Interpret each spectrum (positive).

{"id": "S1", "pepmass": 313.2738, "z": "1+", "peakList": {"299.258": [100.0, "C18H35O3+ (CH2 lost)"], "263.237": [34.1, "C18H31O+ (CH6O2 lost)"], "281.247": [33.6, "C18H33O2+ (CH4O lost)"], "300.260": 26.1, "253.252": [22.4, "C17H33O+ (C2H4O2 lost)"], "245.227": [18.2, "C18H29+ (CH8O3 lost)"], "109.101": [16.0, "C8H13+"], "254.255": 13.2, "235.245": 12.4, "95.084": 10.3, "265.248": 9.2, "111.117": [9.0, "C8H15+"], "193.157": 8.4, "161.133": [8.3, "C12H17+"], "127.111": [7.8, "C8H15O+"], "179.145": 7.5, "165.162": 7.4, "189.159": 7.4, "155.106": [7.0, "C9H15O2+"], "157.121": [7.0, "C9H17O2+"], "171.139": [6.9, "C10H19O2+"], "113.095": 6.5}}
Result: Likely formula C19H36O3 ([M+H]+, ion C19H37O3+). Retention time: 586 s.
Candidates for C19H36O3 [M+H]+, with the chance of each: 44% Methyl 10-oxooctadecanoate, CCCCCCCCC(=O)CCCCCCCCC(=O)OC | 56% something else

{"id": "S2", "pepmass": 307.2633, "z": "1+", "peakList": {"307.263": [100.0, "C20H35O2+ precursor"], "151.147": [22.4, "C11H19+"], "289.251": [17.7, "C20H33O+ (H2O lost)"], "109.100": [13.7, "C8H13+"], "95.085": [13.2, "C7H11+"], "271.241": [12.9, "C20H31+ (2 H2O lost)"], "223.168": [12.4, "C14H23O2+ (C6H12 lost)"], "209.154": [11.7, "C13H21O2+ (C7H14 lost)"], "195.140": 11.5, "131.085": [11.1, "C10H11+"], "123.116": [10.6, "C9H15+"], "161.130": 10.6, "187.148": 9.4, "175.146": 7.8, "237.183": [7.6, "C15H25O2+ (C5H10 lost)"], "173.132": 7.4, "149.131": [7.2, "C11H17+"], "191.142": [7.2, "C13H19O+"], "174.137": 7.2, "207.174": [7.1, "C14H23O+"], "201.162": 7.0, "177.124": 6.2}}
Result: Composition C20H35O2+; not identified further. Retention time: 587 s.

{"id": "S3", "pepmass": 756.5521, "z": "1+", "peakList": {"184.073": [100.0, "C5H15NO4P+"], "756.552": [28.5, "C42H79NO8P+ precursor"], "185.075": 7.5, "335.256": 3.8, "124.997": 3.8, "309.104": 2.6, "338.277": 2.2, "736.504": 2.2, "135.126": 2.0}}
Result: PC 34:3, C42H78NO8P, [M+H]+; phosphatidylcholine by its class-specific fragments. Only the total of carbons and double bonds is known. Retention time: 592 s.

{"id": "S4", "pepmass": 756.5522, "z": "1+", "peakList": {"184.074": [100.0, "C5H15NO4P+"], "756.549": [25.2, "C42H79NO8P+ precursor"], "335.257": [8.5, "C21H35O3+"], "185.077": 5.4, "124.998": 5.0, "336.256": 3.5, "445.294": 3.2, "306.275": 2.9, "366.138": 2.3, "204.114": 2.2}}
Result: PC 34:3, C42H78NO8P, [M+H]+; phosphatidylcholine by its class-specific fragments. Retention time: 593 s.

{"id": "S5", "pepmass": 275.2581, "z": "1+", "peakList": {"257.247": [100.0, "C16H33O2+ (H2O lost)"], "275.260": [17.8, "C16H35O3+ precursor"], "258.250": 17.1, "131.105": 5.6, "121.101": [5.1, "C9H13+"], "173.154": [4.9, "C10H21O2+"]}}
Result: Composition C16H35O3+; not identified further. Retention time: 597 s.

{"id": "S6", "pepmass": 806.5693, "z": "1+", "peakList": {"184.074": [100.0, "C5H15NO4P+"], "806.570": [20.5, "C46H81NO8P+ precursor"], "185.076": 4.3, "124.999": 3.5}}
Result: Likely formula C46H80NO8P ([M+H]+, ion C46H81NO8P+). Likely class: Glycerophospholipids. Retention time: 600 s.

{"id": "S7", "pepmass": 786.5985, "z": "1+", "peakList": {"184.073": [100.0, "C5H15NO4P+"], "786.599": [24.8, "C44H85NO8P+ precursor"], "185.076": 11.8, "783.572": 7.4, "782.566": 5.7, "784.576": 5.1}}
Result: Lipid: PC 36:2 (C44H84NO8P, [M+H]+). Sum composition; the individual chains are not resolved. Retention time: 600 s.

{"id": "S8", "pepmass": 538.5191, "z": "1+", "peakList": {"264.269": [100.0, "C18H34N+"], "520.508": [70.8, "C34H66NO2+ (H2O lost)"], "521.512": 24.7, "265.271": 22.4, "252.267": [14.3, "C17H34N+"], "282.280": [14.1, "C18H36NO+"], "502.496": [9.8, "C34H64NO+ (2 H2O lost)"], "522.515": 5.5, "503.498": 5.4, "266.273": 4.3, "236.238": [4.0, "C16H30N+"], "253.269": 3.7, "490.498": 3.2, "366.374": 3.2, "283.281": 2.9, "107.086": 2.5, "256.265": 2.3}}
Result: Head-group and chain ions give ceramide: Cer 18:1;O2/16:0, C34H67NO3, [M+H]+. Retention time: 601 s.

{"id": "S9", "pepmass": 359.3145, "z": "1+", "peakList": {"341.305": [100.0, "C21H41O3+ (H2O lost)"], "267.268": [59.4, "C18H35O+ (C3H8O3 lost)"], "342.307": 23.1, "109.101": [14.9, "C8H13+"], "137.132": [13.5, "C10H17+"], "95.084": 12.3, "285.278": [9.6, "C18H37O2+ (C3H6O2 lost)"], "165.164": [6.7, "C12H21+"], "249.255": 6.6, "268.275": 5.7, "123.116": [5.6, "C9H15+"], "97.101": [5.6, "C7H13+"], "167.179": [5.2, "C12H23+"], "111.115": 4.3, "343.312": 4.1, "135.115": 3.3, "155.179": 3.3, "280.242": 3.3}}
Result: Composition C21H43O4+; not identified further. Likely class: Glycerolipids. Retention time: 607 s.

{"id": "S10", "pepmass": 760.5822, "z": "1+", "peakList": {"184.074": 100.0, "760.588": [24.0, "C42H83NO8P+ precursor"], "264.268": [21.9, "C18H34N+"], "204.086": [20.3, "C8H14NO5+"], "124.999": [15.1, "C2H6O4P+"], "756.552": 12.9, "138.055": [10.8, "C7H8NO2+"], "185.076": 9.3, "186.079": 8.4, "520.519": 8.3, "521.504": 7.9, "757.551": 6.9, "165.116": 6.6, "187.141": 6.6, "159.100": 6.3, "256.139": 6.2, "142.122": [6.0, "C8H16NO+"], "168.067": 5.9, "366.305": 5.9, "145.062": 5.9, "127.036": 5.8, "265.267": 5.7}}
Result: Lipid: PC 34:1 (C42H82NO8P, [M+H]+). Only the total of carbons and double bonds is known. Retention time: 624 s.

{"id": "S11", "pepmass": 595.5297, "z": "1+", "peakList": {"263.238": [100.0, "C18H31O+"], "295.264": [92.2, "C19H35O2+"], "245.227": [46.1, "C18H29+"], "283.264": [44.1, "C18H35O2+"], "264.241": 30.3, "296.266": 24.2, "175.149": [20.5, "C13H19+"], "297.281": 19.4, "163.147": 17.3, "161.134": 16.5, "109.100": [15.9, "C8H13+"], "265.250": 13.0, "171.137": [12.3, "C10H19O2+"], "121.102": [12.0, "C9H13+"], "165.162": 11.9, "247.241": [10.7, "C18H31+"], "197.152": [10.7, "C12H21O2+"], "135.117": [9.6, "C10H15+"], "213.186": [9.4, "C13H25O2+"], "284.268": 9.2, "225.180": 9.1, "189.163": [9.0, "C14H21+"]}}
Result: Likely formula C37H70O5 ([M+H]+, ion C37H71O5+). Likely class: Fatty Acyls. Retention time: 625 s.

{"id": "S12", "pepmass": 665.5212, "z": "1+", "peakList": {"524.502": [100.0, "C33H66NO3+"], "525.506": 43.3, "665.523": [26.8, "C35H74N2O7P+ precursor"], "312.290": [25.4, "C19H38NO2+"], "523.468": [17.9, "C33H63O4+"], "268.054": 14.9, "526.514": 14.9, "662.322": 14.7, "294.278": [12.9, "C19H36NO+"], "352.071": 12.7, "663.320": 11.5, "506.487": 10.2, "355.265": [8.8, "C24H35O2+"], "221.225": [7.0, "C16H29+"], "373.283": [6.8, "C21H42O3P+"], "298.277": 6.3, "354.076": 6.1, "299.285": 6.1, "507.493": 6.0, "326.312": 6.0, "295.284": 5.8, "351.068": 5.5}}
Result: Likely formula C35H73N2O7P ([M+H]+, ion C35H74N2O7P+). Likely class: Organic phosphoric acids and derivatives. Retention time: 630 s.

{"id": "S13", "pepmass": 806.5679, "z": "1+", "peakList": {"184.074": [100.0, "C5H15NO4P+"], "806.567": 23.5, "204.086": [11.1, "C8H14NO5+"], "185.076": 8.8, "138.055": [5.9, "C7H8NO2+"], "125.001": [4.4, "C2H6O4P+"], "186.076": 4.0, "168.065": 3.0, "205.088": 2.8, "222.099": 2.6, "146.981": 2.2, "285.250": 2.1, "144.066": 2.1, "223.105": 2.1}}
Result: Likely formula C46H80NO8P ([M+H]+, ion C46H81NO8P+). Likely class: Glycerophospholipids. Retention time: 630 s.

{"id": "S14", "pepmass": 706.5369, "z": "1+", "peakList": {"184.074": [100.0, "C5H15NO4P+"], "706.539": [24.3, "C38H77NO8P+ precursor"], "125.000": [5.8, "C2H6O4P+"], "185.077": 4.9, "363.282": 3.3}}
Result: phosphatidylcholine; PC 30:0; C38H76NO8P; [M+H]+. Retention time: 638 s.

{"id": "S15", "pepmass": 612.5563, "z": "1+", "peakList": {"297.279": [100.0, "C19H37O2+"], "281.247": [40.0, "C18H33O2+"], "263.237": [34.6, "C18H31O+"], "298.282": 16.5, "247.241": [13.6, "C18H31+"], "245.226": [13.1, "C18H29+"], "265.251": [13.0, "C18H33O+"], "282.248": 9.7, "161.133": [8.5, "C12H17+"], "163.148": [8.1, "C12H19+"], "111.116": [7.6, "C8H15+"], "135.117": [7.4, "C10H15+"], "149.132": [7.2, "C11H17+"], "165.127": [7.1, "C11H17O+"], "109.102": 7.1, "133.102": [6.9, "C10H13+"], "123.116": [6.8, "C9H15+"], "179.142": [6.0, "C12H19O+"], "577.512": 6.0, "175.147": [5.8, "C13H19+"], "211.169": [5.5, "C13H23O2+"], "139.111": [5.3, "C9H15O+"]}}
Result: Likely formula C37H70O5 ([M+NH4]+, ion C37H74NO5+). Likely class: Fatty Acyls. Retention time: 649 s.

{"id": "S16", "pepmass": 338.3423, "z": "1+", "peakList": {"338.342": [100.0, "C22H44NO+ precursor"], "321.316": [30.0, "C22H41O+ (NH3 lost)"], "303.305": [13.2, "C22H39+ (H2O + NH3 lost)"], "322.320": 8.2, "163.148": [4.9, "C12H19+"], "240.231": [4.9, "C15H30NO+ (C7H14 lost)"], "114.091": [4.8, "C6H12NO+"], "170.155": [4.8, "C10H20NO+"], "304.307": 4.5, "212.199": [3.9, "C13H26NO+"], "149.133": [3.8, "C11H17+"], "268.267": 3.7, "181.159": [3.4, "C12H21O+"], "282.275": 3.4, "142.120": 3.3, "219.212": 3.2, "198.182": 3.2, "153.165": [3.1, "C11H21+"], "100.074": 3.0, "128.106": [3.0, "C7H14NO+"], "97.103": 2.9, "135.118": [2.9, "C10H15+"]}}
Result: Lipid FA 22:1 amide (C22H43NO, [M+H]+); chains and positions are not fixed. Retention time: 673 s.

{"id": "S17", "pepmass": 862.6249, "z": "1+", "peakList": {"264.269": [100.0, "C18H34N+"], "520.510": [43.4, "C34H66NO2+"], "265.274": 16.3, "538.518": [15.1, "C34H68NO3+"], "282.278": [13.5, "C18H36NO+"], "252.268": [12.6, "C17H34N+"], "521.510": 11.1, "844.610": 10.8, "502.492": 9.9, "522.514": 7.9, "862.615": [6.3, "C46H88NO13+ precursor"], "253.273": 5.6, "845.616": 5.3, "517.432": 4.5, "284.282": 3.8, "846.625": 3.7, "247.240": 3.6, "256.264": [3.3, "C16H34NO+"], "490.502": 3.3, "683.551": 3.2, "539.524": 2.9, "311.295": 2.7}}
Result: C46H87NO13, seen as [M+H]+: Hex2Cer 18:1;O2/16:0. Retention time: 692 s.

{"id": "S18", "pepmass": 758.5684, "z": "1+", "peakList": {"184.073": [100.0, "C5H15NO4P+"], "758.562": [19.9, "C42H81NO8P+ precursor"], "185.078": 7.9, "463.271": 4.0, "204.089": 3.6, "181.025": 3.4, "337.251": 3.1, "756.563": 2.7, "355.260": 2.6, "462.264": 2.5, "165.097": 2.5, "184.108": 2.5, "186.076": 2.5, "222.096": 2.4, "233.176": 2.4, "306.271": 2.3, "205.167": 2.3}}
Result: PC 34:2, C42H80NO8P, [M+H]+; phosphatidylcholine by its class-specific fragments. Sum composition; the individual chains are not resolved. Retention time: 692 s.

{"id": "S19", "pepmass": 295.2633, "z": "1+", "peakList": {"265.251": [100.0, "C18H33O+ (CH2O lost)"], "247.242": [90.4, "C18H31+ (CH4O2 lost)"], "121.100": 23.7, "245.225": [17.8, "C18H29+ (CH6O2 lost)"], "149.131": [17.6, "C11H17+"], "135.116": [17.6, "C10H15+"], "263.237": [17.0, "C18H31O+ (CH4O lost)"], "163.148": [16.7, "C12H19+"], "109.101": [16.5, "C8H13+"], "177.165": [15.2, "C13H21+"], "195.176": 13.7, "95.085": [12.5, "C7H11+"], "107.083": 12.1, "248.243": 11.9, "191.182": 11.3, "295.263": [10.0, "C19H35O2+ precursor"], "137.131": 9.8, "181.159": [9.2, "C12H21O+"], "139.110": [9.1, "C9H15O+"], "161.134": 9.1, "213.179": 9.1, "223.202": 9.1}}
Result: Composition C19H35O2+; not identified further. Retention time: 696 s.
Candidates for C19H36O3 [M+H-H2O]+, with the chance of each: 12% hydroxymethyl (Z)-octadec-9-enoate, CCCCCCCCC=CCCCCCCCC(=O)OCO | 88% something else

{"id": "S20", "pepmass": 862.6246, "z": "1+", "peakList": {"264.270": [100.0, "C18H34N+"], "520.509": [39.5, "C34H66NO2+"], "265.272": 19.0, "844.615": [18.2, "C46H86NO12+ (H2O lost)"], "538.519": [16.0, "C34H68NO3+"], "521.513": 12.9, "252.268": [12.3, "C17H34N+"], "282.280": [11.9, "C18H36NO+"], "845.618": 8.9, "539.521": 5.6, "862.623": [3.9, "C46H88NO13+ precursor"], "502.497": [3.4, "C34H64NO+"], "522.514": 3.1, "283.282": 3.0, "253.272": 2.7}}
Result: [M+H]+ of Hex2Cer 18:1;O2/16:0, C46H87NO13; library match, given at the level the spectrum supports. Double-bond positions are not determined. Compound class: dihexosylceramide. Retention time: 697 s.

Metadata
Source: Homo sapiens
MS platform: maXis
Study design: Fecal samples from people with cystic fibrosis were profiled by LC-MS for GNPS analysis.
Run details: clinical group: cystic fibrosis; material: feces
Data set: CF Fecal study
MassIVE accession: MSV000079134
